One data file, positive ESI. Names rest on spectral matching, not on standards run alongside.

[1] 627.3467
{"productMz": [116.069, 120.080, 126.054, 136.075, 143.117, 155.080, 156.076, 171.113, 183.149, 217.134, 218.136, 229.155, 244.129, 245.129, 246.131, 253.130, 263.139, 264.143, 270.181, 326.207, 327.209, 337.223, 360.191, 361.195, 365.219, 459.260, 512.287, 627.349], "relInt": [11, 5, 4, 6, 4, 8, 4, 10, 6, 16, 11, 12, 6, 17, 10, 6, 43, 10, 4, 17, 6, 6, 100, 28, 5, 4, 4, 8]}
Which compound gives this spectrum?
Likely formula C32H46N6O7 ([M+H]+, ion C32H47N6O7+). Estimated probability 0.98. Retention time: 331 s.
Fragment ions: 627.349 C32H47N6O7+ (precursor); 217.134 C13H17N2O+; 183.149 C10H19N2O+; 171.113 C8H15N2O2+; 155.080 C7H11N2O2+; 143.117 C7H15N2O+; 136.075 C8H10NO+; 126.054 C6H8NO2+; 116.069 C5H10NO2+

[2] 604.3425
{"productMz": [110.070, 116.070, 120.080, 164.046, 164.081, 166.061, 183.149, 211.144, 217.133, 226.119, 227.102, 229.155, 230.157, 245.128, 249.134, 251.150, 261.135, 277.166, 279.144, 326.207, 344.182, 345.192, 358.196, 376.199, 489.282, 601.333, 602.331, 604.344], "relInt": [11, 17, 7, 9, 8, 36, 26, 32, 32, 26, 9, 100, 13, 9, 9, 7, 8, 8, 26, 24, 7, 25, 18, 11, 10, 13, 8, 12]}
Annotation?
Likely formula C29H45N7O7 ([M+H]+, ion C29H46N7O7+). Class: Polypeptides. Estimated probability 0.94. Retention time: 341 s.
Fragment ions: 604.344 C29H46N7O7+ (precursor); 376.199 C18H26N5O4+; 217.133 C13H17N2O+; 211.144 C11H19N2O2+; 183.149 C10H19N2O+; 166.061 C7H8N3O2+; 164.081 C8H10N3O+; 164.046 C7H6N3O2+; 116.070 C5H10NO2+; 110.070 C5H8N3+

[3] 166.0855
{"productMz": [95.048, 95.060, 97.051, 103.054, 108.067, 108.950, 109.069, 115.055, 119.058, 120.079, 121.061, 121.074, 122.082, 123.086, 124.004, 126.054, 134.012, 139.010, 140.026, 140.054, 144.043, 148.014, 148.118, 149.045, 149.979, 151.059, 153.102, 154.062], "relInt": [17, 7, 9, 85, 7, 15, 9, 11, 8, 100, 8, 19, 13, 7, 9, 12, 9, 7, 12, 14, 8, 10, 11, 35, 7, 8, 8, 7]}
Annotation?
Likely formula C9H11NO2 ([M+H]+, ion C9H12NO2+). Estimated probability 0.90. Retention time: 345 s.
Chance of each structure for C9H11NO2 [M+H]+: Atrolactamide, CC(O)(C(N)=O)c1ccccc1 (0.26); Phenylalanine, NC(Cc1ccccc1)C(=O)O (0.06); other (0.68)
Fragment ions: 126.054 C6H8NO2+ (C3H4 lost); 103.054 C8H7+ (CH5NO2 lost); 95.048 C6H7O+ (C3H5NO lost)

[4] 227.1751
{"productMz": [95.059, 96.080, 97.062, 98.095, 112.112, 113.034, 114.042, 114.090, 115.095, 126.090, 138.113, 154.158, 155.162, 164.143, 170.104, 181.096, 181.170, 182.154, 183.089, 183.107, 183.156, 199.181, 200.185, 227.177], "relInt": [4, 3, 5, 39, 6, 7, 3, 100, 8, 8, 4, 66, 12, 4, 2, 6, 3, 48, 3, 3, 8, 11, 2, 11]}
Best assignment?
The ion is C12H23N2O2+. Estimated probability 1.00. Retention time: 354 s.
Fragment ions: 199.181 C11H23N2O+ (CO lost); 182.154 C11H20NO+ (CH3NO lost); 154.158 C10H20N+ (C2H3NO2 lost); 126.090 C7H12NO+ (C5H11NO lost); 114.090 C6H12NO+ (C6H11NO lost); 113.034 C4H5N2O2+ (C8H18 lost); 112.112 C7H14N+ (C5H9NO2 lost); 98.095 C6H12N+ (C6H11NO2 lost); 97.062 C6H9O+ (C6H14N2O lost); 95.059 C5H7N2+ (C7H16O2 lost)

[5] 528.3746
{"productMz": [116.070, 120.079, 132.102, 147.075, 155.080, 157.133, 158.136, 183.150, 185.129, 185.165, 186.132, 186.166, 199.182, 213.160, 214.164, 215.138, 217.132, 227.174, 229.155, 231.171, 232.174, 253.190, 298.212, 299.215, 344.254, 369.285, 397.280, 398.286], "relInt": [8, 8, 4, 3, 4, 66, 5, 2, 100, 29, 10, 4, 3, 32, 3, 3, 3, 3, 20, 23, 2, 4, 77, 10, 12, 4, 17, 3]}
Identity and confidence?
Likely formula C26H49N5O6 ([M+H]+, ion C26H50N5O6+). Estimated probability 0.99. Retention time: 355 s.
Fragment ions: 344.254 C17H34N3O4+ (C9H16N2O2 lost); 298.212 C15H28N3O3+; 253.190 C14H25N2O2+; 185.165 C10H21N2O+; 185.129 C9H17N2O2+; 157.133 C8H17N2O+; 155.080 C7H11N2O2+; 116.070 C5H10NO2+

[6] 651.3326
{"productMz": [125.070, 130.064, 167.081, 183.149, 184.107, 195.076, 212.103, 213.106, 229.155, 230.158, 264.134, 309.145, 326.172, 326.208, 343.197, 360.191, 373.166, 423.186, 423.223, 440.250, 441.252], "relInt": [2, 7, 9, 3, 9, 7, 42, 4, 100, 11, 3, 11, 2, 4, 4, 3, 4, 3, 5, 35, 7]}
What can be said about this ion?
Likely formula C30H46N6O10 ([M+H]+, ion C30H47N6O10+). Estimated probability 0.96. Retention time: 360 s.
Fragment ions: 212.103 C9H14N3O3+; 195.076 C9H11N2O3+; 184.107 C8H14N3O2+; 167.081 C8H11N2O2+; 130.064 C9H8N+

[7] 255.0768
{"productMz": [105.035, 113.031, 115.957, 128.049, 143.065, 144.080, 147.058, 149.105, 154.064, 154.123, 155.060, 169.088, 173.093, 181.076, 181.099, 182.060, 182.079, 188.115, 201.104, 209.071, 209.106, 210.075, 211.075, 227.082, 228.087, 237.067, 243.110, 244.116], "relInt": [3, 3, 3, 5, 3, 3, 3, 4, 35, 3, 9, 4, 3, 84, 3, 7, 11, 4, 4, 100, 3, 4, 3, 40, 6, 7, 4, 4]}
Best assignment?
Likely formula C14H10N2O3 ([M+H]+, ion C14H11N2O3+). Estimated probability 0.94. Retention time: 414 s.
Chance of each structure for C14H10N2O3 [M+H]+: 9H-Pyrido(3,4-b)indole-3-carboxylic acid, 1-acetyl-, CC(=O)c1nc(C(=O)O)cc2c1[nH]c1ccccc12 (0.15); O=C(O)c1cc2c([nH]c3ccccc32)c(C=CO)n1 (in silico) (0.10); other (0.75)
Fragment ions: 237.067 C14H9N2O2+ (H2O lost); 227.082 C13H11N2O2+ (CO lost); 209.071 C13H9N2O+ (CH2O2 lost); 182.060 C12H8NO+ (C2H3NO2 lost); 181.076 C12H9N2+ (C2H2O3 lost); 155.060 C10H7N2+ (C4H4O3 lost); 154.064 C11H8N+ (C3H3NO3 lost); 128.049 C9H6N+ (C5H5NO3 lost)

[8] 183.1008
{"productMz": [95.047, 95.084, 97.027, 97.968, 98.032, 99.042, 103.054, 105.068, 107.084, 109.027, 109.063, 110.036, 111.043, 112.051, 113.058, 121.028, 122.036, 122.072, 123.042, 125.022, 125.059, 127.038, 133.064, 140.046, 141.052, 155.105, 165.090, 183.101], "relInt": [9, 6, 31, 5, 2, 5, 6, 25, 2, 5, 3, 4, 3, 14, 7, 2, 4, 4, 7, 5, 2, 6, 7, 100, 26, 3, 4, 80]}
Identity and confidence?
Likely formula C10H14O3 ([M+H]+, ion C10H15O3+). Class: Pyrans. Estimated probability 0.99. Retention time: 423 s.
Fragment ions: 183.101 C10H15O3+ (precursor); 165.090 C10H13O2+ (H2O lost); 141.052 C7H9O3+ (C3H6 lost); 133.064 C9H9O+ (CH6O2 lost); 127.038 C6H7O3+ (C4H8 lost); 125.022 C6H5O3+ (C4H10 lost); 123.042 C7H7O2+ (C3H8O lost); 113.058 C6H9O2+ (C4H6O lost); 109.027 C6H5O2+ (C4H10O lost); 105.068 C8H9+ (C2H6O3 lost); 103.054 C8H7+ (C2H8O3 lost); 99.042 C5H7O2+ (C5H8O lost); 97.027 C5H5O2+ (C5H10O lost); 95.084 C7H11+ (C3H4O3 lost); 95.047 C6H7O+ (C4H8O2 lost)

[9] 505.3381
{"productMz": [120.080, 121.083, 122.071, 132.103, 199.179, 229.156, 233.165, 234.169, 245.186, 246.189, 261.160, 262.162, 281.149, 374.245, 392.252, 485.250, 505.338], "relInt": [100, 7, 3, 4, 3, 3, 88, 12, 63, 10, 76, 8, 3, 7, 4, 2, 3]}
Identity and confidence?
Likely formula C27H44N4O5 ([M+H]+, ion C27H45N4O5+). Estimated probability 0.97. Retention time: 429 s.
Fragment ions: 505.338 C27H45N4O5+ (precursor); 233.165 C14H21N2O+; 132.103 C6H14NO2+

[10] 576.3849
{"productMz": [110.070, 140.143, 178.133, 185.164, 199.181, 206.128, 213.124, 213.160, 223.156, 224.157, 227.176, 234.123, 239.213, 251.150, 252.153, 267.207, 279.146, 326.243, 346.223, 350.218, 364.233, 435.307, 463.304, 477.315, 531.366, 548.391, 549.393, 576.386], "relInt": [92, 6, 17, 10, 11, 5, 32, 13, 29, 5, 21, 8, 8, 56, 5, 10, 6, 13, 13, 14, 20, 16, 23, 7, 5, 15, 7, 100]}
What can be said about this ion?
Likely formula C29H49N7O5 ([M+H]+, ion C29H50N7O5+). Class: Carboxylic acids and derivatives. Estimated probability 0.98. Retention time: 438 s.
Fragment ions: 576.386 C29H50N7O5+ (precursor); 548.391 C28H50N7O4+ (CO lost); 531.366 C28H47N6O4+ (CH3NO lost); 477.315 C24H41N6O4+ (C5H9NO lost); 364.233 C18H30N5O3+; 350.218 C17H28N5O3+; 346.223 C18H28N5O2+; 239.213 C14H27N2O+; 234.123 C12H16N3O2+; 213.160 C11H21N2O2+; 206.128 C11H16N3O+; 199.181 C11H23N2O+; 185.164 C10H21N2O+; 178.133 C10H16N3+; 140.143 C9H18N+; 110.070 C5H8N3+

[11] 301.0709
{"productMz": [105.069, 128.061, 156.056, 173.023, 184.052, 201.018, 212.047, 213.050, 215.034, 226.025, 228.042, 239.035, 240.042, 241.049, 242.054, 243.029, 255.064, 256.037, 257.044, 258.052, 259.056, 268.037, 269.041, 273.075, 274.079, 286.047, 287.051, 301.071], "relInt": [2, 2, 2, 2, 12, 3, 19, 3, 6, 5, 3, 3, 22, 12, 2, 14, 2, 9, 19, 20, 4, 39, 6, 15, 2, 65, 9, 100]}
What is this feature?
Tentative: Questinol (C16H12O6, [M+H]+), COc1cc(O)cc2c1C(=O)c1c(O)cc(CO)cc1C2=O, or a close isomer. Alternative with the same formula: Canarione dimethylether (COC1=CC(=O)C(=O)c2cc3oc(C)cc(=O)c3c(OC)c21). Retention time: 482 s.
Fragment ions: 301.071 C16H13O6+ (precursor); 257.044 C14H9O5+ (C2H4O lost); 255.064 C15H11O4+ (CH2O2 lost); 241.049 C14H9O4+ (C2H4O2 lost); 215.034 C12H7O4+ (C4H6O2 lost)

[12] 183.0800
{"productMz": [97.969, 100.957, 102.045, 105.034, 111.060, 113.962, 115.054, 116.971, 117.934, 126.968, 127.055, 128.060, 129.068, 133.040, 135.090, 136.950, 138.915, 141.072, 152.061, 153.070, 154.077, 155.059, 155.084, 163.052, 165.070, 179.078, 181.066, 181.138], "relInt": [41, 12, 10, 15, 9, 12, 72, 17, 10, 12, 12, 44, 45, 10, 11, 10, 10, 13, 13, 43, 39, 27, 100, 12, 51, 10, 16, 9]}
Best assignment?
The ion is C13H11O+. Estimated probability 0.99. Retention time: 507 s.
Fragment ions: 165.070 C13H9+ (H2O lost); 155.084 C12H11+ (CO lost); 153.070 C12H9+ (CH2O lost); 129.068 C10H9+ (C3H2O lost); 127.055 C10H7+ (C3H4O lost); 115.054 C9H7+ (C4H4O lost); 105.034 C7H5O+ (C6H6 lost)

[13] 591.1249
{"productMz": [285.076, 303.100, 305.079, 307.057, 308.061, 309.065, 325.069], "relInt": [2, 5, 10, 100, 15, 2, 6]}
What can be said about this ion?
The ion is C32H24NaO10+. Estimated probability 0.99. Retention time: 515 s.

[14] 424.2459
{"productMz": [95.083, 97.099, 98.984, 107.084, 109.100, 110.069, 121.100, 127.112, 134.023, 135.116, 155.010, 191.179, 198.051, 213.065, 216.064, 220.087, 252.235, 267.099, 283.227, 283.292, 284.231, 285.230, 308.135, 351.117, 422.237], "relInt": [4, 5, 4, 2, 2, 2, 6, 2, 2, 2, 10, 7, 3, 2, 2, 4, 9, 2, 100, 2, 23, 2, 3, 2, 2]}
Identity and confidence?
The ion is C19H39NO7P+. Estimated probability 1.00. Retention time: 534 s.
Fragment ions: 283.227 C17H31O3+ (C2H8NO4P lost); 191.179 C14H23+; 155.010 C3H8O5P+; 121.100 C9H13+; 98.984 H4O4P+; 97.099 C7H13+; 95.083 C7H11+

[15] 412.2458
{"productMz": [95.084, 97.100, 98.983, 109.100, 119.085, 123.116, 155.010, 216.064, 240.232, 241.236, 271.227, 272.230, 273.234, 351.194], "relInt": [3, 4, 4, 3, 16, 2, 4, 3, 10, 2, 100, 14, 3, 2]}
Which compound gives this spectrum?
Level 3: C18H38NO7P | [M+H]+ | LPE 13:0 or isomer. Retention time: 535 s.
Fragment ions: 351.194 C16H32O6P+ (C2H7NO lost); 271.227 C16H31O3+ (C2H8NO4P lost); 240.232 C15H30NO+ (C3H9O6P lost); 155.010 C3H8O5P+; 109.100 C8H13+; 95.084 C7H11+

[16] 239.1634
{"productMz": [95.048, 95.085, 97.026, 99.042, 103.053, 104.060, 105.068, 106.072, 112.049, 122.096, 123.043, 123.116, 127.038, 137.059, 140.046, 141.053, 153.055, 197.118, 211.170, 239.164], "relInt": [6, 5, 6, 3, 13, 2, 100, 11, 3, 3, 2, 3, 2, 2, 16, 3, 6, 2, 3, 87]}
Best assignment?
Likely formula C14H22O3 ([M+H]+, ion C14H23O3+). Estimated probability 0.97. Retention time: 620 s.
Fragment ions: 239.164 C14H23O3+ (precursor); 153.055 C8H9O3+ (C6H14 lost); 105.068 C8H9+ (C6H14O3 lost); 103.053 C8H7+ (C6H16O3 lost); 97.026 C5H5O2+ (C9H18O lost); 95.085 C7H11+ (C7H12O3 lost); 95.048 C6H7O+ (C8H16O2 lost)

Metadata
Species: Photorhabdus or Xenorhabdus
Instrument: impact
Preparation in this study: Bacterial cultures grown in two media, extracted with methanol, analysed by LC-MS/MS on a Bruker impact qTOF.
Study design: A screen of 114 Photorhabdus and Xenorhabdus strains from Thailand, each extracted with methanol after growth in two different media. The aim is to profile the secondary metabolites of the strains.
Sample metadata: material: bacterial culture extract; method: Bruker impact qTOF LC-MS/MS; extract: methanol
Dataset: PhotoXeno Thai screen
